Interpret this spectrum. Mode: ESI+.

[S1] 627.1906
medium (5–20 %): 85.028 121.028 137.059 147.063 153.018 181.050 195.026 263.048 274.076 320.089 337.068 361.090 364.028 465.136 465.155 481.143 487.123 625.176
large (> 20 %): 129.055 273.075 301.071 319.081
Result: Ion C28H35O16+, likely [M+H]+ of C28H34O16; structure open. Observed at 2.0 min.
Ranked candidates for C28H34O16 [M+H]+: COc1cc(C2Oc3cc(O)cc(O)c3C(=O)C2OC2OC(COC3OC(C)C(O)C(O)C3O)C(O)C(O)C2O)ccc1O: 0.19 | COc1ccc(C2Oc3cc(OC4OC(CO)C(O)C(O)C4OC4OC(C)C(O)C(O)C4O)cc(O)c3C(=O)C2O)cc1O: 0.16 | COc1ccc(C2Oc3cc(O)cc(O)c3C(=O)C2OC2OC(COC3OC(C)C(O)C(O)C3O)C(O)C(O)C2O)cc1O: 0.04 | other: 0.61
Peaks: 465.136 C22H25O11+ | 361.090 C18H17O8+ | 337.068 C19H13O6+ | 319.081 C16H15O7+ | 301.071 C16H13O6+ | 273.075 C15H13O5+ | 181.050 C9H9O4+ | 153.018 C7H5O4+ | 137.059 C8H9O2+ | 129.055 C6H9O3+ | 121.028 C7H5O2+ | 85.028 C4H5O2+

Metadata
Organism: Citrus sinensis
Acquired on: maXis 4G
Preparation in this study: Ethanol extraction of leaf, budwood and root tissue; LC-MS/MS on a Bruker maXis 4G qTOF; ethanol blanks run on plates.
Strain: Ruby Red scion
Disease rating: 2.5
Setting: orchard grove
Genotype: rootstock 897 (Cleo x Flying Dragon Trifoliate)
Health: Survivor
Material: Budwood
Extract: ethanol
Project: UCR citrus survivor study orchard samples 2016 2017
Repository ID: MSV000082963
